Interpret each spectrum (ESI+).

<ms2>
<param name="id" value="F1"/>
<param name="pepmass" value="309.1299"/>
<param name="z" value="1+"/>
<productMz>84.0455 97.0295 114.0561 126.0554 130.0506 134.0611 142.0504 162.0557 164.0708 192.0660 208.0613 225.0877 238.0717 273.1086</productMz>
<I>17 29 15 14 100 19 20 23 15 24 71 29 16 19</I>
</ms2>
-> Likely formula C11H20N2O8 ([M+H]+, ion C11H21N2O8+). Elutes at 0.3 min.
Peak assignments: 273.1086: C11H17N2O6+ loss of 2 H2O | 238.0717: C11H12NO5+ loss of H9NO3 | 225.0877: C10H13N2O4+ loss of CH8O4 | 208.0613: C10H10NO4+ | 192.0660: C10H10NO3+ | 164.0708: C9H10NO2+ | 162.0557: C9H8NO2+ | 142.0504: C6H8NO3+ | 134.0611: C8H8NO+ | 130.0506: C5H8NO3+ | 126.0554: C6H8NO2+ | 114.0561: C5H8NO2+ | 97.0295: C5H5O2+ | 84.0455: C4H6NO+
Candidates for C11H20N2O8 [M+H]+, with the chance of each: NC(=O)CCC(NCC(=O)C(O)C(O)C(O)CO)C(=O)O, p=45% | NC(=O)CCC(NC(C=O)C(O)C(O)C(O)CO)C(=O)O (in silico), p=3% | none of these, p=52%

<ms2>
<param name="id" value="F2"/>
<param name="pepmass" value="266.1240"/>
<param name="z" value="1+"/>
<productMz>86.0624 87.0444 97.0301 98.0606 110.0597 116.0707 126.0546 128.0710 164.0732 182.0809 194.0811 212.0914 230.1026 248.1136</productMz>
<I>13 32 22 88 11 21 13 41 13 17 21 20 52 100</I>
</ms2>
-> Likely formula C10H19NO7 ([M+H]+, ion C10H20NO7+). Elutes at 0.3 min.
Peak assignments: 248.1136: C10H18NO6+ loss of H2O | 230.1026: C10H16NO5+ loss of 2 H2O | 194.0811: C10H12NO3+ loss of H8O4 | 128.0710: C6H10NO2+ | 126.0546: C6H8NO2+ | 116.0707: C5H10NO2+ | 110.0597: C6H8NO+ | 98.0606: C5H8NO+ | 87.0444: C4H7O2+
Candidates for C10H19NO7 [M+H]+, with the chance of each: 1-[(3-carboxypropyl)amino]-1-deoxy-fructofuranose, O=C(O)CCCNCC1(O)OC(CO)C(O)C1O, p=30% | O=C(O)CCCNCC1(O)OCC(O)C(O)C1O, p=9% | O=C(O)CCCNC1C(O)OC(CO)C(O)C1O, p=6% | O=C(O)CCCNCC(=O)C(O)C(O)C(O)CO, p=4% | O=C(O)CCCNCC1OC(O)(CO)C(O)C1O, p=3% | none of these, p=48%

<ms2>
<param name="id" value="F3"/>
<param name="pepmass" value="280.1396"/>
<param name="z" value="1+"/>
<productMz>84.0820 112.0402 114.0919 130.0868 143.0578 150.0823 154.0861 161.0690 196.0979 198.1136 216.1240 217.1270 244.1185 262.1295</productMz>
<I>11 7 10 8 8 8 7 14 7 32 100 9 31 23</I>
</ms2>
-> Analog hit: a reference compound | CC(C)(C)C(N)C(=O)OCC(=O)C(O)C(O)C(O)CO | [M+H]+ | delta -14.0157 | -CH2. So [M+H]+ of C11H21NO7. Treat the relationship as a lead only. Elutes at 0.3 min.
Peak assignments: 262.1295: C11H20NO6+ loss of H2O | 244.1185: C11H18NO5+ loss of 2 H2O | 216.1240: C10H18NO4+ loss of CH2O2 + H2O | 198.1136: C10H16NO3+ loss of CH6O4 | 196.0979: C10H14NO3+ loss of CH8O4 | 154.0861: C8H12NO2+ | 130.0868: C6H12NO2+ | 114.0919: C6H12NO+ | 84.0820: C5H10N+

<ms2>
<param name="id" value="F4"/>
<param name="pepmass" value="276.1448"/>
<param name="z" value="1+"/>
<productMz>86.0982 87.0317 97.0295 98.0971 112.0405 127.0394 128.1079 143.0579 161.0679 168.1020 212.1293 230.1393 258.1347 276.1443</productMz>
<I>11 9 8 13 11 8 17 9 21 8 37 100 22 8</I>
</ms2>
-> Ion formula C12H22NO6+; adduct and structure open. Elutes at 0.4 min.
Peak assignments: 276.1443: C12H22NO6+ precursor | 258.1347: C12H20NO5+ loss of H2O | 230.1393: C11H20NO4+ loss of CH2O2 | 212.1293: C11H18NO3+ loss of CH2O2 + H2O | 168.1020: C9H14NO2+ | 128.1079: C7H14NO+ | 127.0394: C6H7O3+ | 112.0405: C5H6NO2+ | 98.0971: C6H12N+ | 97.0295: C5H5O2+

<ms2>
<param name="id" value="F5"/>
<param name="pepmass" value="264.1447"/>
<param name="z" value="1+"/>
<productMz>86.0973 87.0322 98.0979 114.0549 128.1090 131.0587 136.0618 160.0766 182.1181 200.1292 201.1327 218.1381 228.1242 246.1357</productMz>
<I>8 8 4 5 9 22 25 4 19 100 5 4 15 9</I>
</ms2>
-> Likely formula C11H21NO6 ([M+H]+, ion C11H22NO6+). Likely class: Carboxylic acids and derivatives. Elutes at 0.4 min.
Peak assignments: 246.1357: C11H20NO5+ loss of H2O | 228.1242: C11H18NO4+ loss of 2 H2O | 200.1292: C10H18NO3+ loss of CH2O2 + H2O | 182.1181: C10H16NO2+ loss of CH6O4 | 160.0766: C10H10NO+ | 136.0618: C4H10NO4+ | 114.0549: C5H8NO2+ | 86.0973: C5H12N+
Candidates for C11H21NO6 [M+H]+, with the chance of each: CC(C)CC(NCC(=O)C(O)C(O)CO)C(=O)O, p=19% | CC(C)CC(NCC1(O)OCC(O)C1O)C(=O)O (in silico), p=16% | none of these, p=65%

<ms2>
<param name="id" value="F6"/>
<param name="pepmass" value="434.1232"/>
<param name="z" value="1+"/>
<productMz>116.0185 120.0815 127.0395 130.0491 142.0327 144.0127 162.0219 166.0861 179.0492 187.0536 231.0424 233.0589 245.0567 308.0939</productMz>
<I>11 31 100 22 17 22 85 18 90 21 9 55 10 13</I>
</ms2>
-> Likely formula C16H23N3O9S ([M+H]+, ion C16H24N3O9S+). Elutes at 0.5 min.
Peak assignments: 187.0536: C7H11N2O2S+ | 166.0861: C9H12NO2+ | 144.0127: C5H6NO2S+ | 142.0327: C6H8NOS+ | 127.0395: C6H7O3+ | 120.0815: C8H10N+

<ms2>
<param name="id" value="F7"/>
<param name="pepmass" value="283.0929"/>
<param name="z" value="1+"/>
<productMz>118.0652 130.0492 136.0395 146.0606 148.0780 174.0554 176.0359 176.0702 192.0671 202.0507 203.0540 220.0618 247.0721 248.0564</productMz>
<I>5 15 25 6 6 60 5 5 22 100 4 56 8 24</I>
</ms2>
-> Ion formula C12H15N2O6+; adduct and structure open. Elutes at 0.6 min.
Peak assignments: 248.0564: C12H10NO5+ loss of H2O + NH3 | 247.0721: C12H11N2O4+ loss of 2 H2O | 220.0618: C11H10NO4+ loss of CH5NO2 | 202.0507: C11H8NO3+ loss of CH7NO3 | 192.0671: C10H10NO3+ loss of C2H5NO3 | 176.0359: C9H6NO3+ | 174.0554: C10H8NO2+ | 146.0606: C9H8NO+ | 136.0395: C7H6NO2+ | 118.0652: C8H8N+

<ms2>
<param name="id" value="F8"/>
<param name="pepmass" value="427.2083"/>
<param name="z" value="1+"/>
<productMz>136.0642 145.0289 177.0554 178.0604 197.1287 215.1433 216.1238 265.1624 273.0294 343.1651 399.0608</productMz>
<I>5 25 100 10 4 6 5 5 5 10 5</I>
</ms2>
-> Likely formula C20H30N2O8 ([M+H]+, ion C20H31N2O8+). Likely class: Cinnamic acids and derivatives. Elutes at 1.0 min.
Peak assignments: 343.1651: C19H23N2O4+ loss of CH8O4 | 216.1238: C10H18NO4+ | 215.1433: C15H19O+ | 197.1287: C10H17N2O2+ | 177.0554: C10H9O3+ | 145.0289: C9H5O2+
Candidates for C20H30N2O8 [M+H]+, with the chance of each: COc1cc(C=CC(=O)NCCCCNCC(=O)C(O)C(O)C(O)CO)ccc1O (in silico), p=21% | none of these, p=79%

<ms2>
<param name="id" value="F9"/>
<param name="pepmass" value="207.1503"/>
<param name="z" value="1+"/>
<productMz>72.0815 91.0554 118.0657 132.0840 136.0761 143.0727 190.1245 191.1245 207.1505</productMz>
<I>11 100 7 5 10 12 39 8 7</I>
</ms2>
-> Likely formula C12H18N2O ([M+H]+, ion C12H19N2O+). Elutes at 1.1 min.
Peak assignments: 207.1505: C12H19N2O+ precursor | 190.1245: C12H16NO+ loss of NH3 | 143.0727: C10H9N+• | 136.0761: C8H10NO+ loss of C4H9N | 118.0657: C8H8N+ loss of C4H11NO | 91.0554: C7H7+ | 72.0815: C4H10N+
Candidates for C12H18N2O [M+H]+, with the chance of each: N-(4-aminobutyl)-2-phenylacetamide, NCCCCNC(=O)Cc1ccccc1 (in silico), p=21% | none of these, p=79%

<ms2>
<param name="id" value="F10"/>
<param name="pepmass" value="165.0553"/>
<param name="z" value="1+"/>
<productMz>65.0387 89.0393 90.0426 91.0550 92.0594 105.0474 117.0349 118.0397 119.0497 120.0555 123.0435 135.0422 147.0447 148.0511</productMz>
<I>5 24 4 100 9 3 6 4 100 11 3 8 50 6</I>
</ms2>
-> Ion formula C9H9O3+; adduct and structure open. Likely class: Cinnamic acids and derivatives. Elutes at 1.1 min.
Peak assignments: 147.0447: C9H7O2+ loss of H2O | 119.0497: C8H7O+ loss of CH2O2 | 117.0349: C8H5O+ loss of CH4O2 | 91.0550: C7H7+ loss of C2H2O3 | 89.0393: C7H5+ loss of C2H4O3 | 65.0387: C5H5+

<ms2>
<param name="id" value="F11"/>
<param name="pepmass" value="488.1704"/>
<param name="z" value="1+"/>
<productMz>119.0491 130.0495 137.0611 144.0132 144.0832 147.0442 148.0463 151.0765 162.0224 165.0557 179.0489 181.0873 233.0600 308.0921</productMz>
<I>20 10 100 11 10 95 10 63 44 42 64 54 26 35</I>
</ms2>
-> Likely formula C20H29N3O9S ([M+H]+, ion C20H30N3O9S+). Likely class: Carboxylic acids and derivatives. Elutes at 1.2 min.
Peak assignments: 181.0873: C10H13O3+ | 179.0489: C5H11N2O3S+ | 165.0557: C9H9O3+ | 162.0224: C5H8NO3S+ | 151.0765: C9H11O2+ | 147.0442: C9H7O2+ | 137.0611: C8H9O2+ | 130.0495: C5H8NO3+ | 119.0491: C8H7O+
Candidates for C20H29N3O9S [M+H]+, with the chance of each: COc1cc(C(CCO)SCC(NC(=O)CCC(N)C(=O)O)C(=O)NCC(=O)O)ccc1O (in silico), p=18% | COc1cc(CC(CO)SCC(NC(=O)CCC(N)C(=O)O)C(=O)NCC(=O)O)ccc1O, p=6% | none of these, p=76%

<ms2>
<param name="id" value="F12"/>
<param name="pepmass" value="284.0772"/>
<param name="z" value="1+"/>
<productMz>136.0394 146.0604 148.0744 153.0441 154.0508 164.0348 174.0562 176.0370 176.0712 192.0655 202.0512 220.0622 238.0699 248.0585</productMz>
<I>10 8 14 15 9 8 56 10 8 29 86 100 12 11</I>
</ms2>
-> Likely formula C12H13NO7 ([M+H]+, ion C12H14NO7+). Elutes at 1.4 min.
Peak assignments: 220.0622: C11H10NO4+ loss of CH2O2 + H2O | 202.0512: C11H8NO3+ loss of CH6O4 | 192.0655: C10H10NO3+ loss of C2H4O4 | 176.0712: C10H10NO2+ | 174.0562: C10H8NO2+ | 164.0348: C8H6NO3+ | 154.0508: C7H8NO3+ | 146.0604: C9H8NO+ | 136.0394: C7H6NO2+
Candidates for C12H13NO7 [M+H]+, with the chance of each: O=C(O)CCC(Nc1cc(C(=O)O)ccc1O)C(=O)O, p=21% | O=C(O)CCC(Nc1c(O)cccc1C(=O)O)C(=O)O, p=4% | none of these, p=75%

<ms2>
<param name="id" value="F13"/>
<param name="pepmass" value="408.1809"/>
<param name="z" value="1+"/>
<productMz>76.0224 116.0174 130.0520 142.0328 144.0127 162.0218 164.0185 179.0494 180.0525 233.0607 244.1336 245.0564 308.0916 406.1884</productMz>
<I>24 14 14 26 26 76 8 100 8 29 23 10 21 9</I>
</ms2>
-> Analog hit: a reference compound | CCCCCCCCCC(=O)NC(CCC(=O)NC(CS)C(=O)NCC(=O)O)C(=O)O | [M+H]+ | delta -54.0470 | -C4H6. So [M+H]+ of C16H29N3O7S. The link is tentative. Elutes at 1.5 min.
Peak assignments: 308.0916: C10H18N3O6S+ | 233.0607: C8H13N2O4S+ | 144.0127: C5H6NO2S+ | 142.0328: C6H8NOS+ | 116.0174: C4H6NOS+ | 76.0224: C2H6NS+

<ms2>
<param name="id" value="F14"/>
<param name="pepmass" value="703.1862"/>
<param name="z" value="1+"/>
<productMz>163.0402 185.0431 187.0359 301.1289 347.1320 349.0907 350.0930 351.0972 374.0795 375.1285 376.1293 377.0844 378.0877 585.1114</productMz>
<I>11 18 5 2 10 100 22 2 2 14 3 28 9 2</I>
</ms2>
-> Likely formula C31H36O17 ([M+Na]+, ion C31H36NaO17+). Elutes at 2.0 min.
Peak assignments: 349.0907: C15H18NaO8+ | 347.1320: C13H24NaO9+ | 185.0431: C6H10NaO5+ | 163.0402: C9H7O3+

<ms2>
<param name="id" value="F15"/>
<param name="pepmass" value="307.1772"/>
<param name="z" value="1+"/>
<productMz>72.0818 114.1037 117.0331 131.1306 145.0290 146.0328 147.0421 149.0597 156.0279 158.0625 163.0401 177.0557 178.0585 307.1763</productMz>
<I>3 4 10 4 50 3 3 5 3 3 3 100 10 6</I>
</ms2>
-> Tentative: Feruloyl agmatine (C15H22N4O3, [M+H]+), COc1cc(C=CC(=O)NCCCCN=C(N)N)ccc1O, or a close isomer. Elutes at 2.0 min.
Peak assignments: 307.1763: C15H23N4O3+ precursor | 177.0557: C10H9O3+ | 145.0290: C9H5O2+ | 114.1037: C5H12N3+ | 72.0818: C4H10N+

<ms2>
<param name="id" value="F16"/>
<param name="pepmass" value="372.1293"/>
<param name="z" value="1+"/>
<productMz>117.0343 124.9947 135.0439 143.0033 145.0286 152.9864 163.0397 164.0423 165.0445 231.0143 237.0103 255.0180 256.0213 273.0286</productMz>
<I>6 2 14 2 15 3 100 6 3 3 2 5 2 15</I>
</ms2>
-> Likely formula C16H18O9 ([M+NH4]+, ion C16H22NO9+). Elutes at 2.1 min.
Peak assignments: 163.0397: C9H7O3+ | 145.0286: C9H5O2+ | 135.0439: C8H7O2+ | 117.0343: C8H5O+
Candidates for C16H18O9 [M+NH4]+, with the chance of each: Chlorogenic Acid, O=C(C=Cc1ccc(O)c(O)c1)OC1CC(O)(C(=O)O)CC(O)C1O, p=10% | none of these, p=90%

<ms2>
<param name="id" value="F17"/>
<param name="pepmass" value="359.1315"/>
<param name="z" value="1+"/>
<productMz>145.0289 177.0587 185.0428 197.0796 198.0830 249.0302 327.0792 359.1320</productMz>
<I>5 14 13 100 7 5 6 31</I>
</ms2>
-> Likely formula C14H24O9 ([M+Na]+, ion C14H24NaO9+). Elutes at 2.9 min.
Peak assignments: 359.1320: C14H24NaO9+ precursor | 197.0796: C8H14NaO4+ | 185.0428: C6H10NaO5+ | 145.0289: C9H5O2+

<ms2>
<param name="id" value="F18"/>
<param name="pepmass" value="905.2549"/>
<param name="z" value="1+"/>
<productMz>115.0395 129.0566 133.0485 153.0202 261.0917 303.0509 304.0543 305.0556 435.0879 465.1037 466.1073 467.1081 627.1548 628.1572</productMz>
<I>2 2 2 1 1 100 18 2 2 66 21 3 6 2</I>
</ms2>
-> Likely formula C38H48O25 ([M+H]+, ion C38H49O25+). Elutes at 3.1 min.
Peak assignments: 465.1037: C21H21O12+ | 303.0509: C15H11O7+

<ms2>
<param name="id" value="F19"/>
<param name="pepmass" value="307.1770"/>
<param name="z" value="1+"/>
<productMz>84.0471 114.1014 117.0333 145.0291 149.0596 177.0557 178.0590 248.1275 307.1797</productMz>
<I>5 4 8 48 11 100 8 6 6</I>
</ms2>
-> C15H22N4O3, [M+H]+: Feruloyl agmatine or an isomer (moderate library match). COc1cc(C=CC(=O)NCCCCN=C(N)N)ccc1O. Elutes at 3.2 min.
Peak assignments: 307.1797: C15H23N4O3+ precursor | 177.0557: C10H9O3+ | 149.0596: C9H9O2+ | 145.0291: C9H5O2+ | 117.0333: C8H5O+

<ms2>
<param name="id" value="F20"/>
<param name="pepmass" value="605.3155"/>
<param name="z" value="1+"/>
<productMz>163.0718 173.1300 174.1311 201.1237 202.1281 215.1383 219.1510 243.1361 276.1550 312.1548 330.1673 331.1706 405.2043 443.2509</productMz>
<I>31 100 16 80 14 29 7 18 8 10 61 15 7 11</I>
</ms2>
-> Likely formula C25H44N6O11 ([M+H]+, ion C25H45N6O11+). Elutes at 3.2 min.
Peak assignments: 330.1673: C14H24N3O6+ | 219.1510: C13H19N2O+ | 201.1237: C9H17N2O3+ | 173.1300: C8H17N2O2+ | 163.0718: C5H11N2O4+

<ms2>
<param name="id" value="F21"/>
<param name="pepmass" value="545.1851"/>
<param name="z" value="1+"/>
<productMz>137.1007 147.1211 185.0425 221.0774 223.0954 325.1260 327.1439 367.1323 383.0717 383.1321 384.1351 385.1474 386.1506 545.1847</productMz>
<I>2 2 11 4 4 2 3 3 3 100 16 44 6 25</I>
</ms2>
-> Likely formula C22H34O14 ([M+Na]+, ion C22H34NaO14+). Elutes at 3.3 min.
Peak assignments: 545.1847: C22H34NaO14+ precursor | 385.1474: C16H26NaO9+ | 383.1321: C16H24NaO9+ | 223.0954: C10H16NaO4+ | 185.0425: C6H10NaO5+

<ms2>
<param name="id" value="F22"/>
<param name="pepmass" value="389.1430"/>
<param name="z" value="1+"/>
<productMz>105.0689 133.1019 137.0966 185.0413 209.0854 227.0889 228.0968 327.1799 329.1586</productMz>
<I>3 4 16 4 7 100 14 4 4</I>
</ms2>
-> Likely formula C15H26O10 ([M+Na]+, ion C15H26NaO10+). Likely class: Fatty Acyls. Elutes at 3.3 min.
Peak assignments: 227.0889: C9H16NaO5+ | 137.0966: C9H13O+

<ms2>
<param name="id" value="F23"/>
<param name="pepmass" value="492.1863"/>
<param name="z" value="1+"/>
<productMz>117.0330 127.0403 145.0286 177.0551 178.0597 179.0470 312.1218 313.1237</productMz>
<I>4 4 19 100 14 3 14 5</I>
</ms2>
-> Ion formula C24H30NO10+; adduct and structure open. Elutes at 3.3 min.
Peak assignments: 312.1218: C15H20O7+• | 177.0551: C10H9O3+ | 145.0286: C9H5O2+

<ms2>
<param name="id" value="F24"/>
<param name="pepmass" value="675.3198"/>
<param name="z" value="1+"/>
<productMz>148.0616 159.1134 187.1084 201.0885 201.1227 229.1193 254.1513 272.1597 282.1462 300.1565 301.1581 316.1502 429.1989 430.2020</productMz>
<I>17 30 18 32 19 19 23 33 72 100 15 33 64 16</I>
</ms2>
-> Likely formula C28H46N6O13 ([M+H]+, ion C28H47N6O13+). Elutes at 3.4 min.
Peak assignments: 300.1565: C13H22N3O5+ | 282.1462: C13H20N3O4+ | 272.1597: C10H20N6O3+• | 254.1513: C12H20N3O3+ | 229.1193: C10H17N2O4+ | 187.1084: C8H15N2O3+ | 159.1134: C7H15N2O2+
Candidates for C28H46N6O13 [M+H]+, with the chance of each: CC(=O)NC(C)C(=O)NC(CO)C(=O)NC(C(=O)NC(CCC(=O)O)C(=O)NC(C(=O)NC(CCC(=O)O)C(=O)O)C(C)C)C(C)C (in silico), p=15% | none of these, p=85%

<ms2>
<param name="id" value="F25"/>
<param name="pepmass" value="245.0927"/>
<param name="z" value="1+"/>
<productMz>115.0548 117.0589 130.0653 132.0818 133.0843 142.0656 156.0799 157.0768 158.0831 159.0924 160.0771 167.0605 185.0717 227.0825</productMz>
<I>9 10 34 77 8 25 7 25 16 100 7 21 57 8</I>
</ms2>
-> Ion formula C13H13N2O3+; adduct and structure open. Elutes at 3.5 min.
Peak assignments: 227.0825: C13H11N2O2+ loss of H2O | 185.0717: C11H9N2O+ loss of C2H4O2 | 167.0605: C11H7N2+ loss of C2H6O3 | 160.0771: C10H10NO+ loss of C3H3NO2 | 159.0924: C10H11N2+ loss of C3H2O3 | 157.0768: C10H9N2+ loss of C3H4O3 | 142.0656: C10H8N+ | 132.0818: C9H10N+ | 130.0653: C9H8N+ | 115.0548: C9H7+

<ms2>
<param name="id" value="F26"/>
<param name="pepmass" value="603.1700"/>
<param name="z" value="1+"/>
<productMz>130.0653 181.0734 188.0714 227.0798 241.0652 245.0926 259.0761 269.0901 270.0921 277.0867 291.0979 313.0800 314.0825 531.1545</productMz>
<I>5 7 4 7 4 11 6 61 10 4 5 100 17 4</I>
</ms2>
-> Ion formula C28H28N4NaO10+; adduct and structure open. Elutes at 3.5 min.
Peak assignments: 259.0761: C18H11O2+ | 245.0926: C13H13N2O3+ | 227.0798: C11H12N2NaO2+ | 188.0714: C11H10NO2+ | 130.0653: C9H8N+

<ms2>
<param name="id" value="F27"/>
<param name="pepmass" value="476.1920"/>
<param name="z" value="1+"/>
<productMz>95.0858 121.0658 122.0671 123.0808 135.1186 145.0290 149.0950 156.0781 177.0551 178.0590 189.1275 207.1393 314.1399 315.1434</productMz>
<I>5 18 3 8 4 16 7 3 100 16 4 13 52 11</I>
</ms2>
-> Likely formula C24H29NO9 ([M+H]+, ion C24H30NO9+). Likely class: Organooxygen compounds. Elutes at 3.7 min.
Peak assignments: 314.1399: C18H20NO4+ | 207.1393: C13H19O2+ | 189.1275: C13H17O+ | 177.0551: C10H9O3+ | 145.0290: C9H5O2+ | 123.0808: C8H11O+ | 121.0658: C8H9O+ | 95.0858: C7H11+
Candidates for C24H29NO9 [M+H]+, with the chance of each: COc1cc(C=CC(=O)NCCc2ccc(O)cc2)ccc1OC1OC(CO)C(O)C(O)C1O, p=47% | N-feruloyl tyramine-4-O-glucoside, COc1cc(C=CC(=O)NCCc2ccc(OC3OC(CO)C(O)C(O)C3O)cc2)ccc1O, p=30% | none of these, p=23%

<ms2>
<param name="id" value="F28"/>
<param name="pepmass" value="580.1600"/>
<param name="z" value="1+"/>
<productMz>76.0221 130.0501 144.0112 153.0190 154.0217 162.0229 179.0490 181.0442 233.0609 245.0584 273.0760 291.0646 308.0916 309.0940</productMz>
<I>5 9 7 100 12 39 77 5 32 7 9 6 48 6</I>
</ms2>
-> Ion formula C25H30N3O11S+; adduct and structure open. Elutes at 3.7 min.
Peak assignments: 291.0646: C10H15N2O6S+ | 181.0442: C8H9N2OS+ | 162.0229: C5H8NO3S+ | 153.0190: C7H5O4+ | 144.0112: C5H6NO2S+ | 130.0501: C5H8NO3+ | 76.0221: C2H6NS+

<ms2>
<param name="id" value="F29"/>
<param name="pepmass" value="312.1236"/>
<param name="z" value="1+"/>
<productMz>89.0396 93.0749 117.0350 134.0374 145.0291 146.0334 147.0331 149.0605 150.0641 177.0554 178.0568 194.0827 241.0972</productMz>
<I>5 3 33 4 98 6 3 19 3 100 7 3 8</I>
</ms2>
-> Ion formula C18H18NO4+; adduct and structure open. Elutes at 3.8 min.
Peak assignments: 177.0554: C10H9O3+ | 149.0605: C9H9O2+ | 145.0291: C9H5O2+ | 89.0396: C7H5+

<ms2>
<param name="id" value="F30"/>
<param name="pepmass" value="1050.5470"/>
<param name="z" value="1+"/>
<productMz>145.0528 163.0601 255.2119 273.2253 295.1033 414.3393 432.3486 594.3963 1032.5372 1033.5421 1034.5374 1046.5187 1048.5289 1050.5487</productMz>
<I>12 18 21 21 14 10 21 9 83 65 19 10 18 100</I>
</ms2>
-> Likely formula C50H83NO22 ([M+H]+, ion C50H84NO22+). Elutes at 4.2 min.
Peak assignments: 1050.5487: C50H84NO22+ precursor | 1034.5374: C50H82O22+• | 1032.5372: C50H82NO21+ loss of H2O | 594.3963: C37H54O6+• | 432.3486: C27H46NO3+ | 414.3393: C27H44NO2+ | 295.1033: C11H19O9+ | 255.2119: C19H27+ | 163.0601: C6H11O5+ | 145.0528: C9H7NO+•
Candidates for C50H83NO22 [M+H]+, with the chance of each: Lycoperoside H, CC1CNC2C(C)C3C(CC4C5CCC6CC(OC7OC(CO)C(OC8OC(CO)C(O)C(OC9OCC(O)C(O)C9O)C8OC8OC(CO)C(O)C(O)C8O)C(O)C7O)CCC6(C)C5CCC43C)OC2(O)C1, p=18% | CC1CNC2(OC3CC4C5CCC6CC(OC7OC(CO)C(OC8OC(CO)C(O)C(OC9OCC(O)C(O)C9O)C8OC8OC(CO)C(O)C(O)C8O)C(O)C7O)CCC6(C)C5CCC4(C)C3C2C)C(O)C1 (in silico), p=15% | none of these, p=67%

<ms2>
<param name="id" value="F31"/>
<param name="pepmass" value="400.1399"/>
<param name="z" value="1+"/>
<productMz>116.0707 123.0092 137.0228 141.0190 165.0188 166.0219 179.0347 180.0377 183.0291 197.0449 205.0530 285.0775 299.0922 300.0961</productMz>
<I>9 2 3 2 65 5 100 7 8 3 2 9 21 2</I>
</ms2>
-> Ion formula C21H22NO7+; adduct and structure open. Elutes at 4.3 min.
Peak assignments: 299.0922: C17H15O5+ | 285.0775: C16H13O5+ | 183.0291: C8H7O5+ | 179.0347: C9H7O4+ | 165.0188: C8H5O4+ | 116.0707: C5H10NO2+

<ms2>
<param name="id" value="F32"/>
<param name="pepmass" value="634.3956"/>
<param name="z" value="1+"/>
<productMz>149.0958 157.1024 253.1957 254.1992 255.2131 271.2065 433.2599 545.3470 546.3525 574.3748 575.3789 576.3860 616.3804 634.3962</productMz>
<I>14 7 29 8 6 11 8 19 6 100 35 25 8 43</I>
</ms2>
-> Likely formula C35H55NO9 ([M+H]+, ion C35H56NO9+). Likely class: Steroids and steroid derivatives. Elutes at 4.5 min.
Peak assignments: 634.3962: C35H56NO9+ precursor | 574.3748: C33H52NO7+ loss of C2H4O2 | 545.3470: C32H49O7+ loss of C3H7NO2 | 433.2599: C25H37O6+ | 271.2065: C19H27O+ | 255.2131: C19H27+ | 253.1957: C19H25+ | 157.1024: C12H13+ | 149.0958: C10H13O+
Candidates for C35H55NO9 [M+H]+, with the chance of each: CC(=O)OC1CC(C)CNC12OC1CC3C4CC=C5CC(OC6OC(CO)C(O)C(O)C6O)CCC5(C)C4CCC3(C)C1C2C (in silico), p=19% | none of these, p=81%

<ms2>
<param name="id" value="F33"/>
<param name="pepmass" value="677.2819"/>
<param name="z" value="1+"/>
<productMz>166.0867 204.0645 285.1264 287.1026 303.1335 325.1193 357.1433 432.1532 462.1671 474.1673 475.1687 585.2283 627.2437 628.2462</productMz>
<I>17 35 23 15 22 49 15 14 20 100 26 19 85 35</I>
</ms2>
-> Likely formula C35H40N4O10 ([M+H]+, ion C35H41N4O10+). Likely class: Tetrapyrroles and derivatives. Elutes at 4.5 min.
Peak assignments: 585.2283: C33H33N2O8+ loss of C2H8N2O2 | 474.1673: C26H24N3O6+ | 462.1671: C25H24N3O6+ | 432.1532: C21H24N2O8+• | 325.1193: C18H17N2O4+ | 303.1335: C13H21NO7+• | 287.1026: C15H15N2O4+ | 285.1264: C19H15N3+• | 166.0867: C9H12NO2+
Candidates for C35H40N4O10 [M+H]+, with the chance of each: Ep-PxB-3, COC(=O)C1C(=O)c2c([nH]c(Cc3[nH]c(C=O)c(C)c3CCO)c2C)C1c1[nH]c(C=C2NC(=O)C(C(O)CO)=C2C)c(C)c1CCC(=O)O (in silico), p=11% | none of these, p=89%

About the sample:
Source given for the study: food metagenome
MS platform: maXis
Method: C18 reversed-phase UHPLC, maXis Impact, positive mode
Material: tomato
Extract: ethanol
Project: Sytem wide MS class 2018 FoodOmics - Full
